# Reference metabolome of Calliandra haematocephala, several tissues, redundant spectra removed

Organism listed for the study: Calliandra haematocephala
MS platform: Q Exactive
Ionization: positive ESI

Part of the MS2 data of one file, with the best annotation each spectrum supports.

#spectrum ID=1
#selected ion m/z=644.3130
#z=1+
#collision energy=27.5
285.170 ... 1000 C15H25O5+; 147.117 ... 364 C11H15+; 81.071 ... 272 C6H9+; 267.159 ... 229 C15H23O4+; 165.128 ... 165 C11H17O+
151.075 ... 159 C9H11O2+; 105.070 ... 141 C8H9+; 123.117 ... 115 C9H15+; 67.055 ... 113 C5H7+; 91.055 ... 94 C7H7+
119.086 ... 84 C9H11+; 121.101 ... 84 C9H13+; 95.086 ... 74 C7H11+; 85.065 ... 73 C5H9O+
-> C27H50NO16+; most likely C27H46O16 as [M+NH4]+. No structure assigned.

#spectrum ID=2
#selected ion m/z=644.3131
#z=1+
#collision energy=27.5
285.170 ... 1000 C15H25O5+; 267.159 ... 355 C15H23O4+; 147.117 ... 336 C11H15+; 81.071 ... 304 C6H9+; 151.076 ... 303 C9H11O2+
167.071 ... 185 C9H11O3+; 123.117 ... 148 C9H15+; 165.128 ... 145 C11H17O+; 105.070 ... 142 C8H9+; 91.055 ... 125 C7H7+
95.086 ... 120 C7H11+; 119.086 ... 120 C9H11+; 67.055 ... 107 C5H7+; 121.101 ... 102 C9H13+
-> C27H50NO16+; most likely C27H46O16 as [M+NH4]+. No structure assigned.

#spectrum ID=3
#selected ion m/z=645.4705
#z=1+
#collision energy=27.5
645.470 ... 1000 C37H66NaO7+ (precursor); 533.420 ... 80 C33H57O5+; 333.204 ... 68 C18H30NaO4+; 81.071 ... 61 C6H9+; 389.231 ... 45 C21H34NaO5+
67.055 ... 41 C5H7+; 95.086 ... 41 C7H11+; 93.071 ... 33 C7H9+; 107.086 ... 32 C8H11+; 69.071 ... 30 C5H9+
79.055 ... 30 C6H7+; 83.086 ... 26 C6H11+; 55.055 ... 25 C4H7+; 57.071 ... 22 C4H9+
-> C37H66NaO7+; most likely C37H66O7 as [M+Na]+. No structure assigned.

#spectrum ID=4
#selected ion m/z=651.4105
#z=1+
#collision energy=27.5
67.055 ... 1000 C5H7+; 81.071 ... 543 C6H9+; 109.102 ... 507 C8H13+; 81.034 ... 494 C5H5O+; 95.086 ... 430 C7H11+
93.071 ... 378 C7H9+; 79.055 ... 356 C6H7+; 69.034 ... 288 C4H5O+; 91.055 ... 279 C7H7+; 55.055 ... 277 C4H7+
83.050 ... 230 C5H7O+; 105.070 ... 220 C8H9+; 229.143 ... 219 C12H21O4+; 107.086 ... 197 C8H11+
-> The ion is C36H59O10+.

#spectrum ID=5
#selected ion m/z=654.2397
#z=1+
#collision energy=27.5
153.018 ... 1000 C7H5O4+; 153.128 ... 255 C10H17O+; 81.071 ... 85 C6H9+; 135.117 ... 68 C10H15+; 93.070 ... 53 C7H9+
467.083 ... 43 C20H19O13+; 143.034 ... 40 C6H7O4+
-> C30H40NO15+; most likely C30H36O15 as [M+NH4]+. No structure assigned.
Possible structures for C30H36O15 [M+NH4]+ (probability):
- 0.31 CC(C)(O)C1CC=C(COC2OC(COC(=O)c3cc(O)c(O)c(O)c3)C(OC(=O)c3cc(O)c(O)c(O)c3)C(O)C2O)CC1
- 0.69 something else

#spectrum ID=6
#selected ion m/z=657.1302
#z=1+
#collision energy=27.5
319.045 ... 1000 C15H11O8+; 481.098 ... 121 C21H21O13+; 153.018 ... 98 C7H5O4+; 85.029 ... 59 C4H5O2+; 245.045 ... 48 C13H9O5+
273.040 ... 47 C14H9O6+
-> C27H29O19+; most likely C27H28O19 as [M+H]+. No structure assigned. Class: Flavonoids.

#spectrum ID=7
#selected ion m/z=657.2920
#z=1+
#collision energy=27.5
625.266 ... 1000 C35H37N4O7+ (loss of CH4O); 613.303 ... 756 C35H41N4O6+ (loss of CO2); 597.272 ... 616 C34H37N4O6+ (loss of C2H4O2); 581.276 ... 266 C34H37N4O5+ (loss of C2H4O3); 423.219 ... 224 C27H27N4O+
537.251 ... 216 C32H33N4O4+; 508.249 ... 188 C33H34NO4+; 511.273 ... 168 C33H37NO4+•; 495.236 ... 136 C27H33N3O6+•; 538.257 ... 135
510.265 ... 133 C33H36NO4+; 509.259 ... 130; 435.223 ... 119; 553.285 ... 111 C35H39NO5+•
-> C36H41N4O8+; most likely C36H40N4O8 as [M+H]+. No structure assigned. Class: Tetrapyrroles and derivatives.

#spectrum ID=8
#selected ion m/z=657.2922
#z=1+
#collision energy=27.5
625.266 ... 1000 C35H37N4O7+ (loss of CH4O); 613.303 ... 680 C35H41N4O6+ (loss of CO2); 597.272 ... 556 C34H37N4O6+ (loss of C2H4O2); 581.276 ... 265 C34H37N4O5+ (loss of C2H4O3); 537.251 ... 247 C32H33N4O4+
423.220 ... 199 C29H29NO2+•; 511.272 ... 153; 495.236 ... 143 C27H33N3O6+•; 508.248 ... 130 C33H34NO4+; 510.267 ... 122
509.258 ... 120 C33H35NO4+•; 538.256 ... 112; 553.287 ... 107; 598.275 ... 85
-> C36H41N4O8+; most likely C36H40N4O8 as [M+H]+. No structure assigned. Class: Tetrapyrroles and derivatives.

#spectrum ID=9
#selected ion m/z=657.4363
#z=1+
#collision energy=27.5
81.071 ... 1000 C6H9+; 67.055 ... 897 C5H7+; 91.055 ... 774 C7H7+; 79.055 ... 727 C6H7+; 105.070 ... 698 C8H9+
93.070 ... 676 C7H9+; 95.086 ... 540 C7H11+; 291.196 ... 501 C18H27O3+; 657.437 ... 499 C39H61O8+ (precursor); 95.050 ... 497 C6H7O+
119.086 ... 492 C9H11+; 131.086 ... 435 C10H11+; 107.086 ... 408 C8H11+; 107.050 ... 379 C7H7O+
-> The ion is C39H61O8+.

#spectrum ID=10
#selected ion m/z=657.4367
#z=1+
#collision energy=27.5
81.071 ... 1000 C6H9+; 67.055 ... 785 C5H7+; 79.055 ... 766 C6H7+; 291.196 ... 651 C18H27O3+; 93.071 ... 614 C7H9+
91.055 ... 600 C7H7+; 275.201 ... 542 C18H27O2+; 105.070 ... 537 C8H9+; 119.086 ... 484 C9H11+; 107.086 ... 427 C8H11+
95.086 ... 382 C7H11+; 55.055 ... 376 C4H7+; 657.436 ... 346 C39H61O8+ (precursor); 69.071 ... 345 C5H9+
-> The ion is C39H61O8+.

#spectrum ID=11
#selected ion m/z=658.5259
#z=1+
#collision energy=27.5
313.274 ... 1000 C19H37O3+; 67.055 ... 669 C5H7+; 229.144 ... 581 C12H21O4+; 81.071 ... 548 C6H9+; 109.102 ... 454 C8H13+
57.071 ... 373 C4H9+; 467.374 ... 372 C28H51O5+; 95.086 ... 320 C7H11+; 275.201 ... 304 C18H27O2+; 71.086 ... 291 C5H11+
507.405 ... 280; 79.055 ... 268 C6H7+; 93.071 ... 248 C7H9+; 69.071 ... 216 C5H9+
-> C37H72NO8+; most likely C37H68O8 as [M+NH4]+. No structure assigned.

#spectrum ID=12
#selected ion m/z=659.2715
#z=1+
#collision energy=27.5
627.245 ... 1000 C34H35N4O8+ (loss of CH4O); 458.172 ... 721 C26H24N3O5+; 287.139 ... 644 C16H19N2O3+; 400.166 ... 537 C24H22N3O3+; 459.179 ... 462 C26H25N3O5+•
204.066 ... 461 C11H10NO3+; 341.113 ... 442 C18H17N2O5+; 122.060 ... 370 C7H8NO+; 399.158 ... 347 C24H21N3O3+•; 227.118 ... 298 C14H15N2O+
172.039 ... 238 C10H6NO2+; 269.129 ... 227 C16H17N2O2+; 398.150 ... 218 C24H20N3O3+; 384.133 ... 210
-> C35H39N4O9+; most likely C35H38N4O9 as [M+H]+. No structure assigned. Class: Tetrapyrroles and derivatives.

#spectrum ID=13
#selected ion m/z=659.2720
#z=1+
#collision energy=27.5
627.245 ... 1000 C34H35N4O8+ (loss of CH4O); 287.139 ... 527 C16H19N2O3+; 458.172 ... 445 C26H24N3O5+; 400.166 ... 386 C24H22N3O3+; 204.066 ... 327 C11H10NO3+
341.113 ... 273 C18H17N2O5+; 459.180 ... 263; 227.118 ... 254 C14H15N2O+; 399.158 ... 247 C24H21N3O3+•; 122.060 ... 192 C7H8NO+
172.040 ... 187 C10H6NO2+; 269.128 ... 179 C16H17N2O2+; 398.150 ... 147 C24H20N3O3+; 384.135 ... 145 C23H18N3O3+
-> C35H39N4O9+; most likely C35H38N4O9 as [M+H]+. No structure assigned. Class: Tetrapyrroles and derivatives.

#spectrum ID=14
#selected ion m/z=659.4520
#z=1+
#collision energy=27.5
95.050 ... 1000 C6H7O+; 223.133 ... 997 C13H19O3+; 275.201 ... 988 C18H27O2+; 81.071 ... 725 C6H9+; 79.055 ... 703 C6H7+
93.070 ... 676 C7H9+; 67.055 ... 668 C5H7+; 659.452 ... 649 C39H63O8+ (precursor); 107.086 ... 619 C8H11+; 55.055 ... 595 C4H7+
91.055 ... 526 C7H7+; 293.211 ... 518 C18H29O3+; 105.070 ... 487 C8H9+; 163.112 ... 431 C11H15O+
-> Tentative composition C39H63O8+.

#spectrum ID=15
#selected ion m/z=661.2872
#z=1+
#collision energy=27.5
279.113 ... 1000 C17H15N2O2+; 297.123 ... 600 C17H17N2O3+; 339.134 ... 595 C19H19N2O4+; 460.187 ... 553 C26H26N3O5+; 337.119 ... 467 C19H17N2O4+
506.193 ... 431 C27H28N3O7+; 629.262 ... 404 C34H37N4O8+ (loss of CH4O); 371.160 ... 383 C20H23N2O5+; 309.123 ... 291 C18H17N2O3+; 265.134 ... 231 C17H17N2O+
310.131 ... 198 C18H18N2O3+•; 338.127 ... 189 C19H18N2O4+•; 176.071 ... 161 C10H10NO2+; 136.076 ... 150 C8H10NO+
-> C35H41N4O9+; most likely C35H40N4O9 as [M+H]+. No structure assigned. Class: Tetrapyrroles and derivatives.

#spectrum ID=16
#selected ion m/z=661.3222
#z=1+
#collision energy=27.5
139.039 ... 1000 C7H7O3+; 289.071 ... 129 C15H13O6+; 163.039 ... 66 C9H7O3+; 151.039 ... 51 C8H7O3+
-> The ion is C35H49O12+.

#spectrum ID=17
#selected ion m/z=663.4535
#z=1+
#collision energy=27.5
327.078 ... 1000 C18H16O4P+; 551.329 ... 918 C34H48O4P+; 495.266 ... 733 C30H40O4P+; 383.141 ... 722 C22H24O4P+; 439.204 ... 657 C26H32O4P+
607.391 ... 591 C38H56O4P+ (loss of C4H8); 57.071 ... 466; 251.047 ... 170; 663.454 ... 104 C42H64O4P+ (precursor); 233.036 ... 66
91.055 ... 55; 147.117 ... 52
-> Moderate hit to Tris(2,4-di-tert-butylphenyl)phosphate, CC(C)(C)c1ccc(OP(=O)(Oc2ccc(C(C)(C)C)cc2C(C)(C)C)Oc2ccc(C(C)(C)C)cc2C(C)(C)C)c(C(C)(C)C)c1; C42H63O4P as [M+H]+. The formula is firmer than the structure. Compound class: Organic acids and derivatives / Organic phosphoric acids and derivatives.

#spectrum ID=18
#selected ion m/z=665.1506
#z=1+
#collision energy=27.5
191.034 ... 1000 C10H7O4+; 345.097 ... 324 C18H17O7+; 153.018 ... 261 C7H5O4+; 139.039 ... 192 C7H7O3+; 163.039 ... 175 C9H7O3+
181.050 ... 136 C9H9O4+; 135.044 ... 111 C8H7O2+; 203.034 ... 86 C11H7O4+; 495.129 ... 62 C26H23O10+; 155.070 ... 59 C8H11O3+
107.050 ... 54 C7H7O+; 153.055 ... 53 C8H9O3+; 341.065 ... 49 C18H13O7+
-> C33H29O15+; most likely C33H28O15 as [M+H]+. No structure assigned. Class: Flavonoids.
Possible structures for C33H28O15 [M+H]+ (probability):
- 0.19 COc1cc(C2CC(=O)Oc3cc(O)c4c(c32)OC(c2cc(O)c(O)c(O)c2)C(OC(=O)c2cc(O)c(O)c(O)c2)C4)cc(OC)c1O (in silico)
- 0.81 something else

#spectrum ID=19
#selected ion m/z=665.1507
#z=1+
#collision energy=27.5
191.034 ... 1000 C10H7O4+; 153.018 ... 357 C7H5O4+; 345.097 ... 267 C18H17O7+; 139.039 ... 241 C7H7O3+; 163.039 ... 211 C9H7O3+
181.050 ... 185 C9H9O4+; 203.034 ... 143 C11H7O4+; 135.044 ... 129 C8H7O2+; 341.066 ... 57 C18H13O7+; 153.055 ... 56 C8H9O3+
359.077 ... 53 C18H15O8+; 495.128 ... 52 C26H23O10+; 155.070 ... 46 C8H11O3+; 107.050 ... 44 C7H7O+
-> C33H29O15+; most likely C33H28O15 as [M+H]+. No structure assigned. Class: Flavonoids.
Possible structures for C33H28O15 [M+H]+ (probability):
- 0.19 COc1cc(C2CC(=O)Oc3cc(O)c4c(c32)OC(c2cc(O)c(O)c(O)c2)C(OC(=O)c2cc(O)c(O)c(O)c2)C4)cc(OC)c1O (in silico)
- 0.81 something else

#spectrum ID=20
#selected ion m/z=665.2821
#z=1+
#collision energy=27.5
615.245 ... 1000 C33H35N4O8+ (loss of CH6O2); 313.118 ... 386 C17H17N2O4+; 303.134 ... 374 C16H19N2O4+; 140.071 ... 368 C7H10NO2+; 204.066 ... 323 C11H10NO3+
474.166 ... 267 C26H24N3O6+; 345.145 ... 243 C18H21N2O5+; 416.160 ... 242 C24H22N3O4+; 122.060 ... 232 C7H8NO+; 174.055 ... 186 C10H8NO2+
285.123 ... 180 C16H17N2O3+; 415.153 ... 180; 172.039 ... 175 C10H6NO2+; 146.060 ... 140 C9H8NO+
-> C34H41N4O10+; most likely C34H40N4O10 as [M+H]+. No structure assigned. Class: Tetrapyrroles and derivatives.
